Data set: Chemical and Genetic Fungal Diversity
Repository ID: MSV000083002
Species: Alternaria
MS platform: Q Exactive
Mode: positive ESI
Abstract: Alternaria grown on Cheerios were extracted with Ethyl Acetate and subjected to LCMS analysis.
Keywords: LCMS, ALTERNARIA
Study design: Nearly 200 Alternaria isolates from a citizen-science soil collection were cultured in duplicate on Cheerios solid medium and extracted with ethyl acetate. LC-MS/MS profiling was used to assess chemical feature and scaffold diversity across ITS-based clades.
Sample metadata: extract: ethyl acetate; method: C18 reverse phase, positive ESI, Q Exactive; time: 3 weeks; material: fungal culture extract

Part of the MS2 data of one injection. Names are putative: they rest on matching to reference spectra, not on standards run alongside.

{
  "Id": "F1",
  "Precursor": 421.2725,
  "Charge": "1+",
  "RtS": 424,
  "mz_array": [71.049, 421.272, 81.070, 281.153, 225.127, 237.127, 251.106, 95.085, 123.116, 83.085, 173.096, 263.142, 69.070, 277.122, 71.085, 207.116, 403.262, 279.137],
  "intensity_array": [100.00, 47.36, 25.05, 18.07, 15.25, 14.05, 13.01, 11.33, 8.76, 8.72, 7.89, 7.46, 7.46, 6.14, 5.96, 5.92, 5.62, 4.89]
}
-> The ion is C28H37O3+. Likely class: Steroids and steroid derivatives.
Annotated peaks: 421.272: C28H37O3+ precursor; 403.262: C28H35O2+ (H2O lost); 281.153: C19H21O2+; 279.137: C19H19O2+; 277.122: C19H17O2+; 263.142: C19H19O+; 251.106: C17H15O2+; 237.127: C17H17O+; 225.127: C16H17O+; 207.116: C16H15+; 173.096: C12H13O+; 123.116: C9H15+; 95.085: C7H11+; 83.085: C6H11+; 81.070: C6H9+; 71.085: C5H11+; 71.049: C4H7O+; 69.070: C5H9+

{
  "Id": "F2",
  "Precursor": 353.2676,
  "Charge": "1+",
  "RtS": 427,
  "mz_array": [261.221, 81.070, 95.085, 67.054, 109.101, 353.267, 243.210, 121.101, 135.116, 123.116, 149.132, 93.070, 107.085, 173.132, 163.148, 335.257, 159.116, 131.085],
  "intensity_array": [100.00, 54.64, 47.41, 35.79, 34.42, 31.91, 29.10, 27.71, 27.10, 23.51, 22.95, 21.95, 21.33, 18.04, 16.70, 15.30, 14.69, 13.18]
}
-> Lipid MG 18:3 (C21H36O4, [M+H]+); chains and positions are not fixed.
Annotated peaks: 353.267: C21H37O4+ precursor; 335.257: C21H35O3+ (H2O lost); 261.221: C18H29O+ (C3H8O3 lost); 243.210: C18H27+; 173.132: C13H17+; 163.148: C12H19+; 159.116: C12H15+; 149.132: C11H17+; 135.116: C10H15+; 131.085: C10H11+; 123.116: C9H15+; 121.101: C9H13+; 109.101: C8H13+; 107.085: C8H11+; 95.085: C7H11+; 93.070: C7H9+; 81.070: C6H9+; 67.054: C5H7+

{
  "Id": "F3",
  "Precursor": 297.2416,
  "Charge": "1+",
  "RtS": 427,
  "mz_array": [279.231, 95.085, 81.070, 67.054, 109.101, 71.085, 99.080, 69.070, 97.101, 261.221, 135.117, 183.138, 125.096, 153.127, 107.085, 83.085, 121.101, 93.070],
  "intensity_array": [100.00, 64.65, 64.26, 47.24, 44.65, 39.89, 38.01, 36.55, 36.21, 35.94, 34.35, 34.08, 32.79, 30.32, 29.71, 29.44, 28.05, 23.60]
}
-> The ion is C18H33O3+.
Annotated peaks: 279.231: C18H31O2+ (H2O lost); 261.221: C18H29O+ (2 H2O lost); 183.138: C11H19O2+; 153.127: C10H17O+; 135.117: C10H15+; 125.096: C8H13O+; 121.101: C9H13+; 109.101: C8H13+; 107.085: C8H11+; 99.080: C6H11O+; 97.101: C7H13+; 95.085: C7H11+; 93.070: C7H9+; 83.085: C6H11+; 81.070: C6H9+; 71.085: C5H11+; 69.070: C5H9+; 67.054: C5H7+

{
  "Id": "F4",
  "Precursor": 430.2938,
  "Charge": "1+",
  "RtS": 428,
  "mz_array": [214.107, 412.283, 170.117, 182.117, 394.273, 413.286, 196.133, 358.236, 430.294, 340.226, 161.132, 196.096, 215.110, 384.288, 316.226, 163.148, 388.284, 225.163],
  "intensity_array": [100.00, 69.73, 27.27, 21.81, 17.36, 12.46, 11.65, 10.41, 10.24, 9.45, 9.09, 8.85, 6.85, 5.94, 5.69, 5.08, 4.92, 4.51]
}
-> [M+H]+ of C26H39NO4; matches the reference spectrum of CCC(C)c1c(O)c(C(=O)C2C3C(C)CC(C)CC3C=CC2C2(C)OC2C)c(O)n1C.
Annotated peaks: 430.294: C26H40NO4+ precursor; 412.283: C26H38NO3+ (H2O lost); 394.273: C26H36NO2+ (2 H2O lost); 388.284: C24H38NO3+ (C2H2O lost); 384.288: C25H38NO2+ (CH2O2 lost); 358.236: C22H32NO3+ from *C1C=CC2CC(C)CC(C)C2C1C(=O)c1c(O)c(C(C)CC)n(C)c1O; 340.226: C22H30NO2+ (C4H10O2 lost); 316.226: C20H30NO2+; 225.163: C17H21+; 214.107: C10H16NO4+; 196.133: C11H18NO2+; 196.096: C10H14NO3+ from *C(=O)c1c(O)c(C(C)CC)n(C)c1O; 182.117: C10H16NO2+; 170.117: C9H16NO2+ from *c1c(O)c(C(C)CC)n(C)c1O; 163.148: C12H19+; 161.132: C12H17+

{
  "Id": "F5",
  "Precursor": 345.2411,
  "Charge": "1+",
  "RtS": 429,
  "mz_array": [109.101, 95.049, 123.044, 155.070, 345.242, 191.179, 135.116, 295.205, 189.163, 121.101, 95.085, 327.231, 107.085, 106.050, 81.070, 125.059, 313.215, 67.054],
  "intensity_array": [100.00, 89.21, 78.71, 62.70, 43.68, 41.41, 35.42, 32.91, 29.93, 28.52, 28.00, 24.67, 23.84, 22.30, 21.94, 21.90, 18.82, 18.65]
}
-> The ion is C22H33O3+. Likely class: Prenol lipids.
Annotated peaks: 345.242: C22H33O3+ precursor; 327.231: C22H31O2+ (H2O lost); 313.215: C21H29O2+ (CH4O lost); 295.205: C21H27O+ (CH6O2 lost); 191.179: C14H23+; 189.163: C14H21+; 155.070: C8H11O3+; 135.116: C10H15+; 125.059: C7H9O2+; 123.044: C7H7O2+; 121.101: C9H13+; 109.101: C8H13+; 107.085: C8H11+; 95.085: C7H11+; 95.049: C6H7O+; 81.070: C6H9+; 67.054: C5H7+

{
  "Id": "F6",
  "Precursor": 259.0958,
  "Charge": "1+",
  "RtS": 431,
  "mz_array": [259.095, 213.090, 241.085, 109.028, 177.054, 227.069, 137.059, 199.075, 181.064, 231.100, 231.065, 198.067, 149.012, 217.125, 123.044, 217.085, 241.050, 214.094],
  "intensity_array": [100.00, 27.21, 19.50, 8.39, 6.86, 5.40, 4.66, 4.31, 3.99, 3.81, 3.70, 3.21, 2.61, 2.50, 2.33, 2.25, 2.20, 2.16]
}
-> Ion C15H15O4+, likely [M+H]+ of C15H14O4; structure open.
Annotated peaks: 259.095: C15H15O4+ precursor; 241.085: C15H13O3+ (H2O lost); 231.100: C14H15O3+ (CO lost); 231.065: C13H11O4+ (C2H4 lost); 227.069: C14H11O3+ (CH4O lost); 217.085: C13H13O3+ (C2H2O lost); 213.090: C14H13O2+ (CH2O2 lost); 199.075: C13H11O2+ (C2H4O2 lost); 198.067: C13H10O2+•; 181.064: C13H9O+ (C2H6O3 lost); 177.054: C10H9O3+ (C5H6O lost); 137.059: C8H9O2+; 123.044: C7H7O2+; 109.028: C6H5O2+

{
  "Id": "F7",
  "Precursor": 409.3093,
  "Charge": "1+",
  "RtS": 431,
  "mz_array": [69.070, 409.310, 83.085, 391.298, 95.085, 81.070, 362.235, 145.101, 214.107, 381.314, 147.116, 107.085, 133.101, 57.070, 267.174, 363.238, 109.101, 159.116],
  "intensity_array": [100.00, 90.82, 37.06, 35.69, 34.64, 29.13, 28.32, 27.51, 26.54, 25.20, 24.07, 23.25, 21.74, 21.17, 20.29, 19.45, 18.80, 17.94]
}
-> The ion is C28H41O2+.
Annotated peaks: 409.310: C28H41O2+ precursor; 391.298: C28H39O+ (H2O lost); 381.314: C27H41O+ (CO lost); 267.174: C19H23O+; 159.116: C12H15+; 147.116: C11H15+; 145.101: C11H13+; 133.101: C10H13+; 109.101: C8H13+; 107.085: C8H11+; 95.085: C7H11+; 83.085: C6H11+; 81.070: C6H9+; 69.070: C5H9+; 57.070: C4H9+

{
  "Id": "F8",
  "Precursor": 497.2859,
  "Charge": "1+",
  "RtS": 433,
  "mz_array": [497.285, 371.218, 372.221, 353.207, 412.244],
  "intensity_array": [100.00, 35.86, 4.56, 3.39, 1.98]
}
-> Ion C28H42NaO6+, likely [M+Na]+ of C28H42O6; structure open.
Annotated peaks: 497.285: C28H42NaO6+ precursor; 371.218: C21H32NaO4+; 353.207: C21H30NaO3+

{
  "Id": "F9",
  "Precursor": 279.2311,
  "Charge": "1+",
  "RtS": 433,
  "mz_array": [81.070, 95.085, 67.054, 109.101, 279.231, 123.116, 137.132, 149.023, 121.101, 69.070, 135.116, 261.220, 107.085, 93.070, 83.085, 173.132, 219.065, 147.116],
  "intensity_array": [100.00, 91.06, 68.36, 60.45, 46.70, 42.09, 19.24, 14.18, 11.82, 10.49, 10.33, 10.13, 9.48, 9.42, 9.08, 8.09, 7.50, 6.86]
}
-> The ion is C18H31O2+. Likely class: Fatty Acyls.
Annotated peaks: 279.231: C18H31O2+ precursor; 261.220: C18H29O+ (H2O lost); 147.116: C11H15+; 137.132: C10H17+; 135.116: C10H15+; 123.116: C9H15+; 121.101: C9H13+; 109.101: C8H13+; 107.085: C8H11+; 95.085: C7H11+; 93.070: C7H9+; 83.085: C6H11+; 81.070: C6H9+; 69.070: C5H9+; 67.054: C5H7+

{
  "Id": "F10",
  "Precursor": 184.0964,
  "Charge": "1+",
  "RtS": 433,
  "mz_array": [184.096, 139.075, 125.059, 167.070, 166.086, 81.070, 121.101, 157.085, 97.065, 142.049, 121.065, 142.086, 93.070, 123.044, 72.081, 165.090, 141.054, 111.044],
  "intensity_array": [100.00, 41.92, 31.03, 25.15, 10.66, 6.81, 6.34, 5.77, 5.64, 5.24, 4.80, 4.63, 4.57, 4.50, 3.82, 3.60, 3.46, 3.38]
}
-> The ion is C9H14NO3+.
Annotated peaks: 184.096: C9H14NO3+ precursor; 167.070: C9H11O3+ (NH3 lost); 166.086: C9H12NO2+ (H2O lost); 157.085: C8H13O3+ (HCN lost); 142.086: C7H12NO2+ (C2H2O lost); 142.049: C6H8NO3+ (C3H6 lost); 141.054: C7H9O3+ (C2H5N lost); 139.075: C8H11O2+ (CH3NO lost); 125.059: C7H9O2+ (C2H5NO lost); 123.044: C7H7O2+ (C2H7NO lost); 121.065: C8H9O+ (CH5NO2 lost); 111.044: C6H7O2+ (C3H7NO lost); 97.065: C6H9O+ (C3H5NO2 lost); 93.070: C7H9+ (C2H5NO3 lost); 81.070: C6H9+; 72.081: C4H10N+

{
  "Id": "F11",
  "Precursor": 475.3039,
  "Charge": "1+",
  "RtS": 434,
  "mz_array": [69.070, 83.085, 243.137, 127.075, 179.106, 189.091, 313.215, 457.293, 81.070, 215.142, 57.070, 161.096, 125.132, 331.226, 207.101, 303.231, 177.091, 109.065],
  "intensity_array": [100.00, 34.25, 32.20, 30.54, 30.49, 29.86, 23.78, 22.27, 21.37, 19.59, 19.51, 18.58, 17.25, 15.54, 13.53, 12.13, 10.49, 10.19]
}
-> The ion is C28H43O6+. Likely class: Prenol lipids.
Annotated peaks: 457.293: C28H41O5+ (H2O lost); 331.226: C21H31O3+; 313.215: C21H29O2+; 303.231: C20H31O2+; 243.137: C16H19O2+; 215.142: C15H19O+; 207.101: C12H15O3+; 189.091: C12H13O2+; 179.106: C11H15O2+; 177.091: C11H13O2+; 161.096: C11H13O+; 127.075: C7H11O2+; 125.132: C9H17+; 109.065: C7H9O+; 83.085: C6H11+; 81.070: C6H9+; 69.070: C5H9+; 57.070: C4H9+

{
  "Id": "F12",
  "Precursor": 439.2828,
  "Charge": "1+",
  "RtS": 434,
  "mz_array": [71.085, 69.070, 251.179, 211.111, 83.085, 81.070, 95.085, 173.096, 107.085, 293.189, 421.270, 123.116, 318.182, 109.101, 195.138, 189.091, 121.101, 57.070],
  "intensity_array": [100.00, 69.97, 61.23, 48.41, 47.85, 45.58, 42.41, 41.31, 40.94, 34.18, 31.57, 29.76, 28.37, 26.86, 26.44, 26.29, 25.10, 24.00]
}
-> The ion is C28H39O4+.
Annotated peaks: 318.182: C19H26O4+•; 293.189: C21H25O+; 251.179: C19H23+; 211.111: C15H15O+; 195.138: C12H19O2+; 189.091: C12H13O2+; 173.096: C12H13O+; 123.116: C9H15+; 121.101: C9H13+; 109.101: C8H13+; 107.085: C8H11+; 95.085: C7H11+; 83.085: C6H11+; 81.070: C6H9+; 71.085: C5H11+; 69.070: C5H9+; 57.070: C4H9+

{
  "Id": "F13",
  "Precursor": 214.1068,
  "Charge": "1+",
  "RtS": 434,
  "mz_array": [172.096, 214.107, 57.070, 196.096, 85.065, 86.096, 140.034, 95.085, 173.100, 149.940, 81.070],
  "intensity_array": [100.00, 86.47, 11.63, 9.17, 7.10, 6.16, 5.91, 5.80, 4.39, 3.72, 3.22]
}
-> The ion is C10H16NO4+.
Annotated peaks: 214.107: C10H16NO4+ precursor; 196.096: C10H14NO3+ (H2O lost); 172.096: C8H14NO3+ (C2H2O lost); 140.034: C6H6NO3+ (C4H10O lost); 95.085: C7H11+; 86.096: C5H12N+; 85.065: C5H9O+; 57.070: C4H9+

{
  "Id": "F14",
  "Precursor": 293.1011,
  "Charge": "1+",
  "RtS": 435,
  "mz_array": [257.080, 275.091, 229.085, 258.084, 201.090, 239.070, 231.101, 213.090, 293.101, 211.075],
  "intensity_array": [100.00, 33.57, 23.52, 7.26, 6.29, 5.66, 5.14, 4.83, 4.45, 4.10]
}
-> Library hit: Altenuene; C15H16O6; [M+H]+; COc1cc(O)c2c(c1)C1=CC(O)C(O)CC1(C)OC2=O. Compound class: Benzopyrans.
Annotated peaks: 293.101: C15H17O6+ precursor; 275.091: C15H15O5+ (H2O lost); 257.080: C15H13O4+ (2 H2O lost); 239.070: C15H11O3+ (3 H2O lost); 231.101: C14H15O3+ (CH2O3 lost); 229.085: C14H13O3+ (CH2O2 + H2O lost); 213.090: C14H13O2+ (CH4O4 lost); 211.075: C14H11O2+ (CH6O4 lost); 201.090: C13H13O2+ (C2H4O4 lost)

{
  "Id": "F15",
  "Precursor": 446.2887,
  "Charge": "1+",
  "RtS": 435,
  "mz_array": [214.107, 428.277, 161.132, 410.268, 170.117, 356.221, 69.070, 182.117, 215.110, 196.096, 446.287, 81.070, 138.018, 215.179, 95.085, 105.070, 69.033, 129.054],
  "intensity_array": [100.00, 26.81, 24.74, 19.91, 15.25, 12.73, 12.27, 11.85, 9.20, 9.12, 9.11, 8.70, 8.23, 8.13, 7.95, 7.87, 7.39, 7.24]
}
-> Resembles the [M+H]+ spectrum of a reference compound (CCC(C)c1c(O)c(C(=O)C2C3C(C)CC(C)CC3C=CC2C2(C)OC2C)c(O)n1C, m/z 430.2952); the precursor differs by +O. (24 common, 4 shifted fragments) So [M+H]+ of C26H39NO5. Treat the relationship as a lead only.
Annotated peaks: 446.287: C26H40NO5+ precursor; 428.277: C26H38NO4+ (H2O lost); 410.268: C26H36NO3+ (2 H2O lost); 356.221: C22H30NO3+ (C4H10O2 lost); 215.179: C16H23+; 214.107: C10H16NO4+; 196.096: C10H14NO3+; 182.117: C10H16NO2+; 170.117: C9H16NO2+; 161.132: C12H17+; 105.070: C8H9+; 95.085: C7H11+; 81.070: C6H9+; 69.070: C5H9+

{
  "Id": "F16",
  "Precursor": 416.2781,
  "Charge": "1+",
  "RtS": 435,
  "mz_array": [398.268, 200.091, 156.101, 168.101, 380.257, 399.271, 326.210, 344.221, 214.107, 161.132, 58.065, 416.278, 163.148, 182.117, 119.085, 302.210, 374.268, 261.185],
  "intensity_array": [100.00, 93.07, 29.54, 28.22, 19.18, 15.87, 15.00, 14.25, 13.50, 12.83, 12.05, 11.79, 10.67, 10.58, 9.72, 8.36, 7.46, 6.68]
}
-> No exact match. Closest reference: a known compound, CCC(C)c1c(O)c(C(=O)C2C3C(C)CC(C)CC3C=CC2C2(C)OC2C)c(O)n1C ([M+H]+ 430.2952), shifted by -14.0157 (-CH2). (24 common, 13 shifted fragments) So [M+H]+ of C25H37NO4. Reads as one CH2 fewer (demethylated form or lower homolog). The scaffold is a hypothesis.
Annotated peaks: 416.278: C25H38NO4+ precursor; 398.268: C25H36NO3+ (H2O lost); 380.257: C25H34NO2+ (2 H2O lost); 374.268: C23H36NO3+ (C2H2O lost); 344.221: C21H30NO3+ (C4H8O lost); 326.210: C21H28NO2+ (C4H10O2 lost); 302.210: C19H28NO2+; 261.185: C17H25O2+; 214.107: C10H16NO4+; 200.091: C9H14NO4+; 182.117: C10H16NO2+; 168.101: C9H14NO2+; 163.148: C12H19+; 161.132: C12H17+; 156.101: C8H14NO2+; 119.085: C9H11+

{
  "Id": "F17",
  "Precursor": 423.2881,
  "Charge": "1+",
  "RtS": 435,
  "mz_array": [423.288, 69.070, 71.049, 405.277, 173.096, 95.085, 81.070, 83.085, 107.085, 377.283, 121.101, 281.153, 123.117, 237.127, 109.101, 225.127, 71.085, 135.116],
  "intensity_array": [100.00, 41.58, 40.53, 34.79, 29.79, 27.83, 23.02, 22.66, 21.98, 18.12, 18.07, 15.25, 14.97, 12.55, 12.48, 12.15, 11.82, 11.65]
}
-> The ion is C28H39O3+.
Annotated peaks: 423.288: C28H39O3+ precursor; 405.277: C28H37O2+ (H2O lost); 377.283: C27H37O+ (CH2O2 lost); 281.153: C19H21O2+; 237.127: C17H17O+; 225.127: C16H17O+; 173.096: C12H13O+; 135.116: C10H15+; 123.117: C9H15+; 121.101: C9H13+; 109.101: C8H13+; 107.085: C8H11+; 95.085: C7H11+; 83.085: C6H11+; 81.070: C6H9+; 71.085: C5H11+; 71.049: C4H7O+; 69.070: C5H9+

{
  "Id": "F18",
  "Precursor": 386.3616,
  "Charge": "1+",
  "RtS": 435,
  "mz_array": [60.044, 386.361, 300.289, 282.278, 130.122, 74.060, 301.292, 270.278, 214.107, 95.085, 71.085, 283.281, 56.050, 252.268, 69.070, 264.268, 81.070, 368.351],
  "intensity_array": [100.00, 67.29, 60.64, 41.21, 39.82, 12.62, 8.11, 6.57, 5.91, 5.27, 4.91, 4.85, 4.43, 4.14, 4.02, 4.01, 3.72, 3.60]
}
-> The ion is C23H48NO3+.
Annotated peaks: 386.361: C23H48NO3+ precursor; 300.289: C18H38NO2+ (C5H10O lost); 282.278: C18H36NO+; 270.278: C17H36NO+; 252.268: C17H34N+; 130.122: C7H16NO+; 95.085: C7H11+; 74.060: C3H8NO+; 71.085: C5H11+; 69.070: C5H9+; 60.044: C2H6NO+; 56.050: C3H6N+

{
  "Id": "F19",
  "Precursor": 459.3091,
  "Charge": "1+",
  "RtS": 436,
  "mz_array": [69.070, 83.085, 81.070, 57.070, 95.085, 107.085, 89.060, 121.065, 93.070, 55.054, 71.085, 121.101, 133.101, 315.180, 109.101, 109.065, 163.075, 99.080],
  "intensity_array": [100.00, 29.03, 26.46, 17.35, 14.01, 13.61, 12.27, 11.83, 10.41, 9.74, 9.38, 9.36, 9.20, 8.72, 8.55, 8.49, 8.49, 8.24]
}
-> The ion is C28H43O5+.
Annotated peaks: 163.075: C10H11O2+; 133.101: C10H13+; 121.101: C9H13+; 121.065: C8H9O+; 109.101: C8H13+; 109.065: C7H9O+; 107.085: C8H11+; 99.080: C6H11O+; 95.085: C7H11+; 93.070: C7H9+; 83.085: C6H11+; 81.070: C6H9+; 71.085: C5H11+; 69.070: C5H9+; 57.070: C4H9+; 55.054: C4H7+

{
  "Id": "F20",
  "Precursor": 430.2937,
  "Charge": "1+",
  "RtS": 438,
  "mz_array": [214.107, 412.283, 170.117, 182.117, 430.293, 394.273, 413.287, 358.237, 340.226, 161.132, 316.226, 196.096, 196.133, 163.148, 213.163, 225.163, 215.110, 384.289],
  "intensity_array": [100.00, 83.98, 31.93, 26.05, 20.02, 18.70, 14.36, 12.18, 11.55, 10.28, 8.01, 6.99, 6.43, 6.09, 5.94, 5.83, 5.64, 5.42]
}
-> C26H39NO4, [M+H]+, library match (level 2). SMILES c1(C(=O)C2C3C(C)CC(C)CC3C=CC2C2(C)OC2C)c(O)c(C(C)CC)n(C)c1O.
Annotated peaks: 430.293: C26H40NO4+ precursor; 412.283: C26H38NO3+ (H2O lost); 394.273: C26H36NO2+ (2 H2O lost); 384.289: C25H38NO2+ (CH2O2 lost); 358.237: C22H32NO3+ from *C1C=CC2CC(C)CC(C)C2C1C(=O)c1c(O)c(C(C)CC)n(C)c1O; 340.226: C22H30NO2+ (C4H10O2 lost); 316.226: C20H30NO2+; 225.163: C17H21+; 214.107: C10H16NO4+; 213.163: C16H21+; 196.133: C11H18NO2+; 196.096: C10H14NO3+ from *C(=O)c1c(O)c(C(C)CC)n(C)c1O; 182.117: C10H16NO2+; 170.117: C9H16NO2+ from *c1c(O)c(C(C)CC)n(C)c1O; 163.148: C12H19+; 161.132: C12H17+

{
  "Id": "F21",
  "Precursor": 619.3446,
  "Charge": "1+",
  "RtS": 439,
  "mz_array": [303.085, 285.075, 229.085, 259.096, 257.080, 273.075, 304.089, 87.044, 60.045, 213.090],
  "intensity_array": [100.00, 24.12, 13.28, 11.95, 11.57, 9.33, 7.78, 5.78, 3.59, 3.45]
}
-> Unknown.

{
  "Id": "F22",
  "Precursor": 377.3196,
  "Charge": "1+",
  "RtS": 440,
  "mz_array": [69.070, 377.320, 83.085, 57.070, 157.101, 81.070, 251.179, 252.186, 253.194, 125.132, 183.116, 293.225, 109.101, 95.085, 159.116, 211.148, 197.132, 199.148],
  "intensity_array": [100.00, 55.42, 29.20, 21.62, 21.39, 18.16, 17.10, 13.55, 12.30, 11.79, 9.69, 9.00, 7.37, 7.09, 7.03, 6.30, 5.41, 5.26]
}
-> The ion is C28H41+. Likely class: Steroids and steroid derivatives.
Annotated peaks: 377.320: C28H41+ precursor; 293.225: C22H29+ (C6H12 lost); 253.194: C19H25+; 252.186: C19H24+•; 251.179: C19H23+; 211.148: C16H19+; 199.148: C15H19+; 197.132: C15H17+; 183.116: C14H15+; 159.116: C12H15+; 157.101: C12H13+; 125.132: C9H17+; 109.101: C8H13+; 95.085: C7H11+; 83.085: C6H11+; 81.070: C6H9+; 69.070: C5H9+; 57.070: C4H9+

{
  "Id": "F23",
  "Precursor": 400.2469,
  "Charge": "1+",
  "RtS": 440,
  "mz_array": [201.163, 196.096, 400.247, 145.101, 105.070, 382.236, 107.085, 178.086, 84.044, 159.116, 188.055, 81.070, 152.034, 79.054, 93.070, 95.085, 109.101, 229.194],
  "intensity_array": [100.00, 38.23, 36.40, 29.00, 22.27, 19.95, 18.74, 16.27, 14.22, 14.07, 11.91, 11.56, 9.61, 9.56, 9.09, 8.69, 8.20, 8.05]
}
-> Formula C24H33NO4, ion [M+H]+. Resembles Altersetin (CC=CC=CC1C=CC2CC(C)CCC2C1(C)C(O)=C1C(=O)C(C(C)O)N=C1O) but not peak for peak; possibly an isomer. The spectrum does not separate it from CC=CC=CC1C=CC2CC(C)CCC2C1(C)C(=O)c1c(O)[nH]c(C(C)O)c1O. Belongs to Organoheterocyclic compounds / Pyrrolines.
Annotated peaks: 400.247: C24H34NO4+ precursor; 382.236: C24H32NO3+ (H2O lost); 201.163: C15H21+; 196.096: C10H14NO3+; 178.086: C10H12NO2+; 159.116: C12H15+; 152.034: C7H6NO3+; 145.101: C11H13+; 109.101: C8H13+; 107.085: C8H11+; 105.070: C8H9+; 95.085: C7H11+; 93.070: C7H9+; 84.044: C4H6NO+; 81.070: C6H9+; 79.054: C6H7+

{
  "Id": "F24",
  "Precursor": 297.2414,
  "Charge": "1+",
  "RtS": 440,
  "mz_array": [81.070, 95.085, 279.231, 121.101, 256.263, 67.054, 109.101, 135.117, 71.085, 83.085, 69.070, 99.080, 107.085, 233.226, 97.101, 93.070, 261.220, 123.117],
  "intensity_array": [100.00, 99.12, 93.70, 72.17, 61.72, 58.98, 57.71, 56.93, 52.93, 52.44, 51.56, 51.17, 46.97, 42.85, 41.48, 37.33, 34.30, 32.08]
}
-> The ion is C18H33O3+.
Annotated peaks: 279.231: C18H31O2+ (H2O lost); 261.220: C18H29O+ (2 H2O lost); 233.226: C17H29+ (CH2O2 + H2O lost); 135.117: C10H15+; 123.117: C9H15+; 121.101: C9H13+; 109.101: C8H13+; 107.085: C8H11+; 99.080: C6H11O+; 97.101: C7H13+; 95.085: C7H11+; 93.070: C7H9+; 83.085: C6H11+; 81.070: C6H9+; 71.085: C5H11+; 69.070: C5H9+; 67.054: C5H7+

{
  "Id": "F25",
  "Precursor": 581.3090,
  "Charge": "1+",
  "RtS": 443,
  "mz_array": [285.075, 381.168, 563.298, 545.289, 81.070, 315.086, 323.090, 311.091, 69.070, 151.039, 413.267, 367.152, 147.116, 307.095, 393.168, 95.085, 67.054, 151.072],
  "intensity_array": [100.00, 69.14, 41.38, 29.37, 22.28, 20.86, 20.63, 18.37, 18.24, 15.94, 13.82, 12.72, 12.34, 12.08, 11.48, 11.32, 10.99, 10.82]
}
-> The ion is C34H45O8+.
Annotated peaks: 563.298: C34H43O7+ (H2O lost); 545.289: C34H41O6+ (2 H2O lost); 413.267: C26H37O4+; 393.168: C24H25O5+; 381.168: C23H25O5+; 367.152: C22H23O5+; 323.090: C19H15O5+; 315.086: C17H15O6+; 311.091: C18H15O5+; 307.095: C19H15O4+; 285.075: C16H13O5+; 151.039: C8H7O3+; 147.116: C11H15+; 95.085: C7H11+; 81.070: C6H9+; 69.070: C5H9+; 67.054: C5H7+

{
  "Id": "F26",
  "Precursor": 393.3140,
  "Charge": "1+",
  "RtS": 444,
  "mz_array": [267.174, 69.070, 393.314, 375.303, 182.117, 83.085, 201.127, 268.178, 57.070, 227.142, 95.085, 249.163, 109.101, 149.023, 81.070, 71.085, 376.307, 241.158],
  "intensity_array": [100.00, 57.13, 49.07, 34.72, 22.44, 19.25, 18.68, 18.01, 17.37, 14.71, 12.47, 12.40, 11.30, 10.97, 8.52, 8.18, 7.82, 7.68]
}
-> The ion is C28H41O+. Likely class: Steroids and steroid derivatives.
Annotated peaks: 393.314: C28H41O+ precursor; 375.303: C28H39+ (H2O lost); 267.174: C19H23O+; 249.163: C19H21+; 241.158: C17H21O+; 227.142: C16H19O+; 201.127: C14H17O+; 109.101: C8H13+; 95.085: C7H11+; 83.085: C6H11+; 81.070: C6H9+; 71.085: C5H11+; 69.070: C5H9+; 57.070: C4H9+

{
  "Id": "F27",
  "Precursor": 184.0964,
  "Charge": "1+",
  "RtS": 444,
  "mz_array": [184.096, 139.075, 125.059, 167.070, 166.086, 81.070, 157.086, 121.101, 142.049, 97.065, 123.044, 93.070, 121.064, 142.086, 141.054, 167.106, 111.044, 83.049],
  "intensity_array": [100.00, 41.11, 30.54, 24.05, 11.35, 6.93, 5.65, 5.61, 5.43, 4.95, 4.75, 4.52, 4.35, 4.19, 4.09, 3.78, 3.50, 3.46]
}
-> Ion C9H14NO3+, likely [M+H]+ of C9H13NO3; structure open.
Annotated peaks: 184.096: C9H14NO3+ precursor; 167.070: C9H11O3+ (NH3 lost); 166.086: C9H12NO2+ (H2O lost); 157.086: C8H13O3+ (HCN lost); 142.086: C7H12NO2+ (C2H2O lost); 142.049: C6H8NO3+ (C3H6 lost); 141.054: C7H9O3+ (C2H5N lost); 139.075: C8H11O2+ (CH3NO lost); 125.059: C7H9O2+ (C2H5NO lost); 123.044: C7H7O2+ (C2H7NO lost); 121.064: C8H9O+ (CH5NO2 lost); 111.044: C6H7O2+ (C3H7NO lost); 97.065: C6H9O+ (C3H5NO2 lost); 93.070: C7H9+ (C2H5NO3 lost); 83.049: C5H7O+; 81.070: C6H9+
Structure candidates for C9H13NO3 [M+H]+, most likely first: 3-Aipta, CC(=O)C1=C(O)C(C(C)C)NC1=O: 20%; something else: 80%

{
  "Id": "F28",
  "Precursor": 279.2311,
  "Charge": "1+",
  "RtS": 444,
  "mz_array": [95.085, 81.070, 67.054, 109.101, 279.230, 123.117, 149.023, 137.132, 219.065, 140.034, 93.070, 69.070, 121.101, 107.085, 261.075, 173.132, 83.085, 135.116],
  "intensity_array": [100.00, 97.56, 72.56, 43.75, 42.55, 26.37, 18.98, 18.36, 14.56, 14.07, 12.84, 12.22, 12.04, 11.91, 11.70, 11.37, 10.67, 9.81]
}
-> The ion is C18H31O2+.
Annotated peaks: 279.230: C18H31O2+ precursor; 137.132: C10H17+; 135.116: C10H15+; 123.117: C9H15+; 121.101: C9H13+; 109.101: C8H13+; 107.085: C8H11+; 95.085: C7H11+; 93.070: C7H9+; 83.085: C6H11+; 81.070: C6H9+; 69.070: C5H9+; 67.054: C5H7+

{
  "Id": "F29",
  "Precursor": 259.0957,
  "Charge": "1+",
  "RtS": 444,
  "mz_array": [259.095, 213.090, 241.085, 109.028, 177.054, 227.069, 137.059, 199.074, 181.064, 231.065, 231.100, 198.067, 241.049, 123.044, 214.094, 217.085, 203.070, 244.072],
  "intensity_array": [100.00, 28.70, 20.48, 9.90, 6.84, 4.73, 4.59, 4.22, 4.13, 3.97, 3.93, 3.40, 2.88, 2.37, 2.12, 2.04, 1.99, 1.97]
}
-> Ion C15H15O4+, likely [M+H]+ of C15H14O4; structure open.
Annotated peaks: 259.095: C15H15O4+ precursor; 241.085: C15H13O3+ (H2O lost); 231.100: C14H15O3+ (CO lost); 231.065: C13H11O4+ (C2H4 lost); 227.069: C14H11O3+ (CH4O lost); 217.085: C13H13O3+ (C2H2O lost); 213.090: C14H13O2+ (CH2O2 lost); 203.070: C12H11O3+ (C3H4O lost); 199.074: C13H11O2+ (C2H4O2 lost); 198.067: C13H10O2+•; 181.064: C13H9O+ (C2H6O3 lost); 177.054: C10H9O3+ (C5H6O lost); 137.059: C8H9O2+; 123.044: C7H7O2+; 109.028: C6H5O2+
